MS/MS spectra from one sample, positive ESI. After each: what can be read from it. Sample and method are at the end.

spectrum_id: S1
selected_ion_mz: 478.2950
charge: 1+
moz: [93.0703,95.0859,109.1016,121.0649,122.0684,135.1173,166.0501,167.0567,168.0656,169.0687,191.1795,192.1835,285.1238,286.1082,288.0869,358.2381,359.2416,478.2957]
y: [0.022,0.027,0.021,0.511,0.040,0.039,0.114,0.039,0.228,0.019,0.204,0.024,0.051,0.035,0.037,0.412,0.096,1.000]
ann: ["C7H9+","C7H11+","C8H13+","C8H9O+",null,"C10H15+","C8H8NO3+",null,"C8H10NO3+",null,null,null,null,"C16H16NO4+ loss of C14H24",null,"C22H32NO3+ loss of C8H8O",null,"C30H40NO4+ precursor"]
-> Ion C30H40NO4+, likely [M+H]+ of C30H39NO4; structure open. Likely class: Prenol lipids. Confidence 0.99. tR 8.6 min.

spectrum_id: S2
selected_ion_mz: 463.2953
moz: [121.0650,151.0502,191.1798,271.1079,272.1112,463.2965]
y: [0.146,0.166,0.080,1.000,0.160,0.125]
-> Not annotated. tR 8.5 min.

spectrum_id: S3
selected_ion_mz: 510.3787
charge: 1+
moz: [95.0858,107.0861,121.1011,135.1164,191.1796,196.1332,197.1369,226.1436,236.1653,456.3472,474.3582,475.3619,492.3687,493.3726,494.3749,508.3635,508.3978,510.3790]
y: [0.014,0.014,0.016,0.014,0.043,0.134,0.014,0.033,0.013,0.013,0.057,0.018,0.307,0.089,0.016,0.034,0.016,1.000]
ann: ["C7H11+","C8H11+","C9H13+","C10H15+",null,"C11H18NO2+",null,"C12H20NO3+","C14H22NO2+","C29H46NO3+ loss of 3 H2O","C29H48NO4+ loss of 2 H2O",null,"C29H50NO5+ loss of H2O",null,null,null,null,"C29H52NO6+ precursor"]
-> Ion formula C29H52NO6+; adduct and structure open. Confidence 0.99. tR 8.9 min.
Structure candidates for C29H51NO6 [M+H]+, most likely first: 11% CCCCCCCCCCCCCCCCCC1(C)OC(=O)C(CN2C(=O)CCC2C(=O)OC)C1O; 7% CCCCCCCC(O)CCCCCCC(C(=O)O)C(O)CCC1(O)CC(CC2=CCN=C2)CC1O; 82% something else

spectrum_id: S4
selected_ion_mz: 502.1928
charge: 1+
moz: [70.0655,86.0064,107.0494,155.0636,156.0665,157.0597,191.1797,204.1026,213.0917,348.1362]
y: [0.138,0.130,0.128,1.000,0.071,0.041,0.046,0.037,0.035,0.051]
ann: ["C4H8N+","C3H4NS+","C7H7O+","C7H11N2S+",null,"C6H9N2O3+",null,null,"C14H13O2+",null]
-> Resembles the [M+H]+ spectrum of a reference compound (CC(C)C(=NC(=O)C(C)CCC(=CCl)Cc1ccccc1)C(=O)N1CCCC1c1nccs1, m/z 486.1977); the precursor differs by +O. (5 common, 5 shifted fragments) That gives C26H32ClN3O3S ([M+H]+). Reads as an extra oxygen (hydroxylated or oxidized form). The scaffold is a hypothesis. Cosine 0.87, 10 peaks. tR 8.4 min.

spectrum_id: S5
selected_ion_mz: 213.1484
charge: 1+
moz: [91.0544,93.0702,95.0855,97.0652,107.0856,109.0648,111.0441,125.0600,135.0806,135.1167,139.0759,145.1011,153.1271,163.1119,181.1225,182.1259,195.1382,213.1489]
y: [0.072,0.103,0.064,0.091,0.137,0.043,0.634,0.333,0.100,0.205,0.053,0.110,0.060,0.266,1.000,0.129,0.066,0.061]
ann: ["C7H7+ loss of C5H14O3","C7H9+ loss of C5H12O3","C7H11+ loss of C5H10O3","C6H9O+ loss of C6H12O2","C8H11+ loss of C4H10O3","C7H9O+ loss of C5H12O2","C6H7O2+ loss of C6H14O","C7H9O2+ loss of C5H12O","C9H11O+ loss of C3H10O2","C10H15+ loss of C2H6O3","C8H11O2+ loss of C4H10O","C11H13+ loss of CH8O3","C10H17O+ loss of C2H4O2","C11H15O+ loss of CH6O2","C11H17O2+ loss of CH4O",null,"C12H19O2+ loss of H2O","C12H21O3+ precursor"]
-> Ion formula C12H21O3+; adduct and structure open. Confidence 1.00. tR 8.7 min.

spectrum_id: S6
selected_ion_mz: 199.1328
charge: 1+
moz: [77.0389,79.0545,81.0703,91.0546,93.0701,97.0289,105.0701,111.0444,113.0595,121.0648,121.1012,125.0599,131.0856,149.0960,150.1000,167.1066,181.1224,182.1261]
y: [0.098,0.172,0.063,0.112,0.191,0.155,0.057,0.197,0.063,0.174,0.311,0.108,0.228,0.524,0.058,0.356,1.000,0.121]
ann: ["C6H5+ loss of C5H14O3","C6H7+ loss of C5H12O3","C6H9+ loss of C5H10O3","C7H7+ loss of C4H12O3","C7H9+ loss of C4H10O3","C5H5O2+ loss of C6H14O","C8H9+ loss of C3H10O3","C6H7O2+ loss of C5H12O","C6H9O2+ loss of C5H10O","C8H9O+ loss of C3H10O2","C9H13+ loss of C2H6O3","C7H9O2+ loss of C4H10O","C10H11+ loss of CH8O3","C10H13O+ loss of CH6O2",null,"C10H15O2+ loss of CH4O","C11H17O2+ loss of H2O",null]
-> Ion formula C11H19O3+; adduct and structure open. Confidence 1.00. tR 8.4 min.

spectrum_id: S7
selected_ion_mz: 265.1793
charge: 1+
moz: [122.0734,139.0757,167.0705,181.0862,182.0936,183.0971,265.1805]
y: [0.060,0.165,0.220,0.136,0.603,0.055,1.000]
ann: ["C8H10O+•","C8H11O2+ loss of C8H14O","C9H11O3+ loss of C7H14","C10H13O3+ loss of C6H12","C10H14O3+•",null,"C16H25O3+ precursor"]
-> Ion C16H25O3+, likely [M+H]+ of C16H24O3; structure open. Likely class: Pyrans. Confidence 0.93. tR 9.0 min.

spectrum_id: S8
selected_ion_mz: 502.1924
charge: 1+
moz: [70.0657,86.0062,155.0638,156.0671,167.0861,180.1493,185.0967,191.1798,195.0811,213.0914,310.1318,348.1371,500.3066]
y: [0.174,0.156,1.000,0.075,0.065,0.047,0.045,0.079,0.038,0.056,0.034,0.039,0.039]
ann: ["C4H8N+","C3H4NS+","C7H11N2S+",null,null,null,"C13H13O+",null,null,"C14H13O2+",null,null,null]
-> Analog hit: a known compound | CC(C)C(=NC(=O)C(C)CCC(=CCl)Cc1ccccc1)C(=O)N1CCCC1c1nccs1 | [M+H]+ | delta +15.9949 | +O. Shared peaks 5, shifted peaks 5. Likely C26H32ClN3O3S, observed as [M+H]+. Treat the relationship as a lead only. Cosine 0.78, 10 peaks. tR 8.4 min.

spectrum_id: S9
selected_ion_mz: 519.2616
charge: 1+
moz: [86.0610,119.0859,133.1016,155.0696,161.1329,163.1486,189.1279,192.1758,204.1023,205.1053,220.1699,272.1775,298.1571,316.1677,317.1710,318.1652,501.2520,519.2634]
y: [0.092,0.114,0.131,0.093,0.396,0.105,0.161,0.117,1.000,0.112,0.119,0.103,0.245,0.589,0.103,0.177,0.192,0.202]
ann: ["C4H8NO+","C9H11+","C10H13+","C8H11O3+","C12H17+","C12H19+","C13H17O+","C13H22N+","C12H14NO2+",null,"C14H22NO+","C15H27ClNO+","C16H25ClNO2+","C16H27ClNO3+",null,null,"C28H38ClN2O4+ loss of H2O","C28H40ClN2O5+ precursor"]
-> Ion formula C28H40ClN2O5+; adduct and structure open. Confidence 0.99. tR 8.9 min.

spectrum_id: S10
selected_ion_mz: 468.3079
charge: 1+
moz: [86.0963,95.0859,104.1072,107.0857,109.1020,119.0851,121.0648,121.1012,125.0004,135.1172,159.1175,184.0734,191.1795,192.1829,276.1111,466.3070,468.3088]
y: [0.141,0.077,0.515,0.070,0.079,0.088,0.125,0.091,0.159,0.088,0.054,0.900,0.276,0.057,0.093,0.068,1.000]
ann: ["C5H12N+","C7H11+","C5H14NO+","C8H11+","C8H13+","C9H11+","C8H9O+","C9H13+","C2H6O4P+","C10H15+","C12H15+","C5H15NO4P+",null,null,null,null,null]
-> Fragments are those of a lysophosphatidylcholine. Mass fits LPC 14:0, C22H46NO7P, as [M+H]+. tR 8.7 min.

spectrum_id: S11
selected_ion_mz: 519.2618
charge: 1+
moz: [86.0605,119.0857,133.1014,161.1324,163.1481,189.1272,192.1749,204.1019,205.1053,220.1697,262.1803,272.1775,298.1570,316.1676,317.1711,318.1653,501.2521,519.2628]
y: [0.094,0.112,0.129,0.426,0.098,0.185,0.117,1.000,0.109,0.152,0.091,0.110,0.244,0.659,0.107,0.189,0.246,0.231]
ann: ["C4H8NO+","C9H11+","C10H13+","C12H17+","C12H19+","C13H17O+","C13H22N+","C12H14NO2+",null,"C14H22NO+","C16H24NO2+","C15H27ClNO+","C16H25ClNO2+","C16H27ClNO3+",null,null,"C28H38ClN2O4+ loss of H2O","C28H40ClN2O5+ precursor"]
-> Ion formula C28H40ClN2O5+; adduct and structure open. Confidence 0.99. tR 8.9 min.

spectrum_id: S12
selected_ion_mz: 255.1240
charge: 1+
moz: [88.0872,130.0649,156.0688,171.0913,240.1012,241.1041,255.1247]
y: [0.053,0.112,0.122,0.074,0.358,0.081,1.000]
ann: [null,"C9H8N+ loss of C5H7N3O","C10H8N2+•","C11H11N2+ loss of C3H4N2O","C13H12N4O+•",null,"C14H15N4O+ precursor"]
-> Ion C14H15N4O+, likely [M+H]+ of C14H14N4O; structure open. Confidence 0.98. tR 8.2 min.
Structure candidates for C14H14N4O [M+H]+, most likely first: 39% [H]N=C1N(C)C(=O)C(=Cc2c[nH]c3ccccc23)N1C; 20% CN=C1N=C(O)C(=Cc2c[nH]c3ccccc23)N1C; 7% CNC1=NC(=Cc2c[nH]c3ccccc23)C(=O)N1C; 34% something else

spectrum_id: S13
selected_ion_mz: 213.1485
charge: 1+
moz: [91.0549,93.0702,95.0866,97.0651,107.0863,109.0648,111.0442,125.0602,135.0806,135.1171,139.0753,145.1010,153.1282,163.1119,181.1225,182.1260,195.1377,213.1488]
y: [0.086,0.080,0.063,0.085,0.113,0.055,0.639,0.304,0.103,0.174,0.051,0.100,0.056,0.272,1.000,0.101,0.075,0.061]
ann: ["C7H7+ loss of C5H14O3","C7H9+ loss of C5H12O3","C7H11+ loss of C5H10O3","C6H9O+ loss of C6H12O2","C8H11+ loss of C4H10O3","C7H9O+ loss of C5H12O2","C6H7O2+ loss of C6H14O","C7H9O2+ loss of C5H12O","C9H11O+ loss of C3H10O2","C10H15+ loss of C2H6O3","C8H11O2+ loss of C4H10O","C11H13+ loss of CH8O3","C10H17O+ loss of C2H4O2","C11H15O+ loss of CH6O2","C11H17O2+ loss of CH4O",null,"C12H19O2+ loss of H2O","C12H21O3+ precursor"]
-> Ion formula C12H21O3+; adduct and structure open. Confidence 1.00. tR 8.7 min.

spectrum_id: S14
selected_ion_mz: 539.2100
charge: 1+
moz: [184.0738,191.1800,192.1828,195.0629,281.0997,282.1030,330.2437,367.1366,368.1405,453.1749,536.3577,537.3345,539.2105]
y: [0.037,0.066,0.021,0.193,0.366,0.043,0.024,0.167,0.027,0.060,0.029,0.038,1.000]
ann: ["C9H12O4+•",null,null,"C8H12NaO4+",null,null,null,null,null,null,null,null,"C24H36NaO12+ precursor"]
-> Ion formula C24H36NaO12+; adduct and structure open. Confidence 1.00. tR 8.8 min.

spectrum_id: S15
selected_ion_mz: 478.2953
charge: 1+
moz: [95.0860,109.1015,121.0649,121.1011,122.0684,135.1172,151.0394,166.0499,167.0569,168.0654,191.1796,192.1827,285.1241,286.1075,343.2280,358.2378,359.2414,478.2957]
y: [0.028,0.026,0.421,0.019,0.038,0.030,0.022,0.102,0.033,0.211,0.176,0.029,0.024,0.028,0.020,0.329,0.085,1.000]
ann: ["C7H11+","C8H13+","C8H9O+","C9H13+",null,"C10H15+","C8H7O3+","C8H8NO3+",null,"C8H10NO3+",null,null,null,"C16H16NO4+ loss of C14H24","C22H31O3+ loss of C8H9NO","C22H32NO3+ loss of C8H8O",null,"C30H40NO4+ precursor"]
-> Ion C30H40NO4+, likely [M+H]+ of C30H39NO4; structure open. Likely class: Prenol lipids. Confidence 0.99. tR 8.6 min.

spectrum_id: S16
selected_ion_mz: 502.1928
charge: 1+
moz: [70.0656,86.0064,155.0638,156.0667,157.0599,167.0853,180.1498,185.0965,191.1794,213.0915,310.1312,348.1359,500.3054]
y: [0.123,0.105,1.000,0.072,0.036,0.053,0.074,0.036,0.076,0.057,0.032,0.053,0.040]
ann: ["C4H8N+","C3H4NS+","C7H11N2S+",null,"C6H9N2O3+",null,null,"C13H13O+",null,"C14H13O2+",null,null,null]
-> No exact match. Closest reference: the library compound, CC(C)C(=NC(=O)C(C)CCC(=CCl)Cc1ccccc1)C(=O)N1CCCC1c1nccs1 ([M+H]+ 486.1977), shifted by +15.9949 (+O). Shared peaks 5, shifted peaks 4. So [M+H]+ of C26H32ClN3O3S. The scaffold is a hypothesis. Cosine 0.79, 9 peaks. tR 8.4 min.

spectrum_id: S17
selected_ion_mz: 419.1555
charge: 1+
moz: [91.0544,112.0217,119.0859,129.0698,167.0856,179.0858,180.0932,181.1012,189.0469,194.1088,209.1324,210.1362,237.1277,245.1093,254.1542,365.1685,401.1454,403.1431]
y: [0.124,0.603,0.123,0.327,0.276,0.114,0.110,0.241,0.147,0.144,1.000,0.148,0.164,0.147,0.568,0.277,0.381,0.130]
ann: ["C7H7+","C5H6NS+","C9H11+","C10H9+",null,null,null,null,null,null,null,null,"C17H17O+ loss of C5H11ClN2OS",null,"C17H20NO+ loss of C5H8ClNOS","C22H25N2OS+ loss of H3ClO","C22H26ClN2OS+ loss of H2O",null]
-> Ion C22H28ClN2O2S+, likely [M+H]+ of C22H27ClN2O2S; structure open. Confidence 0.94. tR 8.6 min.

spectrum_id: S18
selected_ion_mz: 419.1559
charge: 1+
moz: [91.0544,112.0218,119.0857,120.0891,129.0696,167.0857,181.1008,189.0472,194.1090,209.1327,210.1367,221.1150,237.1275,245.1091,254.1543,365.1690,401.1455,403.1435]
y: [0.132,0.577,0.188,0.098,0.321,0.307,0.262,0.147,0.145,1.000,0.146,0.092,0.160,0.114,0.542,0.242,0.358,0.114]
ann: ["C7H7+","C5H6NS+","C9H11+",null,"C10H9+",null,null,null,null,null,null,null,"C17H17O+ loss of C5H11ClN2OS",null,"C17H20NO+ loss of C5H8ClNOS","C22H25N2OS+ loss of H3ClO","C22H26ClN2OS+ loss of H2O",null]
-> Ion C22H28ClN2O2S+, likely [M+H]+ of C22H27ClN2O2S; structure open. Confidence 0.94. tR 8.6 min.

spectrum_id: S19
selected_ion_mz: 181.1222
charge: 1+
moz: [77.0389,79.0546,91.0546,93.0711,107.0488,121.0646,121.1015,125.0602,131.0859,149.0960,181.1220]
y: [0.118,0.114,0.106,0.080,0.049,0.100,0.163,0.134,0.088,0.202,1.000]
ann: ["C6H5+ loss of C5H12O2","C6H7+ loss of C5H10O2","C7H7+ loss of C4H10O2",null,"C7H7O+ loss of C4H10O","C8H9O+ loss of C3H8O","C9H13+ loss of C2H4O2","C7H9O2+ loss of C4H8","C10H11+ loss of CH6O2","C10H13O+ loss of CH4O","C11H17O2+ precursor"]
-> Ion formula C11H17O2+; adduct and structure open. Confidence 1.00. tR 8.4 min.

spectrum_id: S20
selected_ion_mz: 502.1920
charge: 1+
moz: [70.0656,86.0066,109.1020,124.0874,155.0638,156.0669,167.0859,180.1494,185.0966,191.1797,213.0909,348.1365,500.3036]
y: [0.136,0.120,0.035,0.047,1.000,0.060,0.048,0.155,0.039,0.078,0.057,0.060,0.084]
ann: ["C4H8N+","C3H4NS+",null,null,"C7H11N2S+",null,null,null,"C13H13O+",null,"C14H13O2+",null,null]
-> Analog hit: a known compound | CC(C)C(=NC(=O)C(C)CCC(=CCl)Cc1ccccc1)C(=O)N1CCCC1c1nccs1 | [M+H]+ | delta +15.9949 | +O. 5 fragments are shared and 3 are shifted. Likely C26H32ClN3O3S, observed as [M+H]+. The scaffold is a hypothesis. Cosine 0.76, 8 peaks. tR 8.3 min.

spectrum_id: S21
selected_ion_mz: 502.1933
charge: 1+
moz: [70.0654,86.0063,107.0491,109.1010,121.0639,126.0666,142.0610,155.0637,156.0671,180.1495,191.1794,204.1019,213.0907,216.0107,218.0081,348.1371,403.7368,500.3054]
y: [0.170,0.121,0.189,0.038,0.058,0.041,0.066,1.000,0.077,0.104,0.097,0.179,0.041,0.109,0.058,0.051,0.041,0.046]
ann: ["C4H8N+","C3H4NS+","C7H7O+",null,"C8H9O+","C5H8N3O+","C5H8N3O2+","C7H11N2S+",null,"C10H18N3+",null,"C12H14NO2+","C14H13O2+","C11H6NO2S+",null,null,null,null]
-> Formula C26H32ClN3O3S ([M+H]+), rings plus double bonds: 12. No structure assigned. tR 8.5 min.

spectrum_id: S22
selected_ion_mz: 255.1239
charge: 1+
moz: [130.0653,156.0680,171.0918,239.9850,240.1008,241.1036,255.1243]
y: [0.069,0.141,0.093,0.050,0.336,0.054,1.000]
ann: ["C9H8N+ loss of C5H7N3O","C10H8N2+•","C11H11N2+ loss of C3H4N2O",null,"C13H12N4O+•",null,"C14H15N4O+ precursor"]
-> Ion C14H15N4O+, likely [M+H]+ of C14H14N4O; structure open. Confidence 0.98. tR 8.3 min.
Structure candidates for C14H14N4O [M+H]+, most likely first: 39% [H]N=C1N(C)C(=O)C(=Cc2c[nH]c3ccccc23)N1C; 20% CN=C1N=C(O)C(=Cc2c[nH]c3ccccc23)N1C; 7% CNC1=NC(=Cc2c[nH]c3ccccc23)C(=O)N1C; 34% something else

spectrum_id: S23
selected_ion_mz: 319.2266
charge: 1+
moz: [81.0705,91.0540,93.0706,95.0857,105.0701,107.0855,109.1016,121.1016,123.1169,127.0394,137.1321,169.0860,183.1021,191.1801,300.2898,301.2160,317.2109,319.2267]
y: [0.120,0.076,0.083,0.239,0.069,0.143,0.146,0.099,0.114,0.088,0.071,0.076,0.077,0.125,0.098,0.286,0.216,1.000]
ann: ["C6H9+","C7H7+","C7H9+","C7H11+","C8H9+","C8H11+","C8H13+","C9H13+ loss of C11H18O3","C9H15+ loss of C11H16O3","C6H7O3+ loss of C14H24","C10H17+ loss of C10H14O3","C9H13O3+ loss of C11H18","C10H15O3+ loss of C10H16",null,null,"C20H29O2+ loss of H2O",null,"C20H31O3+ precursor"]
-> Ion formula C20H31O3+; adduct and structure open. Confidence 1.00. tR 9.2 min.

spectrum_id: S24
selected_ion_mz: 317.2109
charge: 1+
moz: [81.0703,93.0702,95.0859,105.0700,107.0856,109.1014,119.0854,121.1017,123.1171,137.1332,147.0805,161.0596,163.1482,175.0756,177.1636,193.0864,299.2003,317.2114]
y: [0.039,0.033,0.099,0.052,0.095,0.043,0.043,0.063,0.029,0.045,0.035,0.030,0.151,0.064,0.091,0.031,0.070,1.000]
ann: ["C6H9+","C7H9+","C7H11+","C8H9+","C8H11+","C8H13+","C9H11+ loss of C11H18O3","C9H13+ loss of C11H16O3","C9H15+ loss of C11H14O3","C10H17+ loss of C10H12O3","C10H11O+ loss of C10H18O2","C10H9O2+ loss of C10H20O","C12H19+ loss of C8H10O3","C11H11O2+ loss of C9H18O","C13H21+ loss of C7H8O3","C11H13O3+ loss of C9H16","C20H27O2+ loss of H2O","C20H29O3+ precursor"]
-> Ion formula C20H29O3+; adduct and structure open. Confidence 1.00. tR 8.9 min.

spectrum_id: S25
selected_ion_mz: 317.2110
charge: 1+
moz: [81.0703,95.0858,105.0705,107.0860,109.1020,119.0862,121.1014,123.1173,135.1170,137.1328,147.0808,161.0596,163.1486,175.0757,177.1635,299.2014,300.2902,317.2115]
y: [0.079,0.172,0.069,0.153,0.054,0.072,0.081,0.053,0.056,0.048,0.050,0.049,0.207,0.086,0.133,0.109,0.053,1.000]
ann: ["C6H9+","C7H11+","C8H9+","C8H11+","C8H13+","C9H11+ loss of C11H18O3","C9H13+ loss of C11H16O3","C9H15+ loss of C11H14O3","C10H15+ loss of C10H14O3","C10H17+ loss of C10H12O3","C10H11O+ loss of C10H18O2","C10H9O2+ loss of C10H20O","C12H19+ loss of C8H10O3","C11H11O2+ loss of C9H18O","C13H21+ loss of C7H8O3","C20H27O2+ loss of H2O",null,"C20H29O3+ precursor"]
-> Ion formula C20H29O3+; adduct and structure open. Confidence 1.00. tR 9.0 min.

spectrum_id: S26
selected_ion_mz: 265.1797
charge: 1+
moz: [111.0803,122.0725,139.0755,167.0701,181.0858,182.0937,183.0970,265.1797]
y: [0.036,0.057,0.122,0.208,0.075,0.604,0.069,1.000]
ann: ["C7H11O+ loss of C9H14O2",null,"C8H11O2+ loss of C8H14O","C9H11O3+ loss of C7H14","C10H13O3+ loss of C6H12","C10H14O3+•",null,"C16H25O3+ precursor"]
-> Ion C16H25O3+, likely [M+H]+ of C16H24O3; structure open. Likely class: Pyrans. Confidence 0.93. tR 8.9 min.

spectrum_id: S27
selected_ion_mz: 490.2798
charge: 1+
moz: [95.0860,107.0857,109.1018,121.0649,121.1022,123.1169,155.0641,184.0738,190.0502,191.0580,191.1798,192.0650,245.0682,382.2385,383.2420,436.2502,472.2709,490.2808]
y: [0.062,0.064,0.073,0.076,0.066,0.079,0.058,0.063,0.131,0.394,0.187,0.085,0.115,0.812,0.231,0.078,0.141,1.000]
ann: ["C7H11+","C8H11+","C8H13+","C8H9O+","C9H13+","C9H15+",null,null,"C10H8NO3+","C10H9NO3+•",null,"C10H10NO3+","C13H11NO4+•","C24H32NO3+ loss of C3H8O4",null,"C27H34NO4+ loss of 3 H2O","C27H38NO6+ loss of H2O","C27H40NO7+ precursor"]
-> Tentative composition C27H40NO7+. Another ion of the same compound would help confirm this. Confidence 0.66. tR 8.9 min.

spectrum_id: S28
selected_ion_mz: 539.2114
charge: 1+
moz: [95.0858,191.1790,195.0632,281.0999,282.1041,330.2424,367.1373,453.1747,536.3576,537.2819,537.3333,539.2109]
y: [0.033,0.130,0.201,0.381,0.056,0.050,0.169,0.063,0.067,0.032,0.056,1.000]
ann: ["C7H11+",null,"C8H12NaO4+",null,null,null,null,null,null,null,null,"C24H36NaO12+ precursor"]
-> Ion formula C24H36NaO12+; adduct and structure open. Confidence 1.00. tR 8.8 min.

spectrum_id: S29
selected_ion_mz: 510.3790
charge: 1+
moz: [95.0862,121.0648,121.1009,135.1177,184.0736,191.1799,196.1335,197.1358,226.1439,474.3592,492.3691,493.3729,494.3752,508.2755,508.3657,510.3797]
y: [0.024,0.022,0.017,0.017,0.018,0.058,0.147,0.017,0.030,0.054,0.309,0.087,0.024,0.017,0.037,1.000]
ann: ["C7H11+","C8H9O+","C9H13+","C10H15+",null,null,"C11H18NO2+",null,"C12H20NO3+","C29H48NO4+ loss of 2 H2O","C29H50NO5+ loss of H2O",null,null,null,null,"C29H52NO6+ precursor"]
-> Ion formula C29H52NO6+; adduct and structure open. Confidence 0.99. tR 9.0 min.
Structure candidates for C29H51NO6 [M+H]+, most likely first: 11% CCCCCCCCCCCCCCCCCC1(C)OC(=O)C(CN2C(=O)CCC2C(=O)OC)C1O; 7% CCCCCCCC(O)CCCCCCC(C(=O)O)C(O)CCC1(O)CC(CC2=CCN=C2)CC1O; 82% something else

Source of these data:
Organism or sample type: Smenospongia (sponge)
Sample: extract: dichloromethane-methanol (1:1); method: C18 reversed phase, positive ESI, Bruker ImpactII Qq-TOF; material: frozen sponge tissue; setting: Florida Keys
Dataset: Mass spec data for marine sponges of disparate phylogeny
Keywords: Marine sponge, Natural products
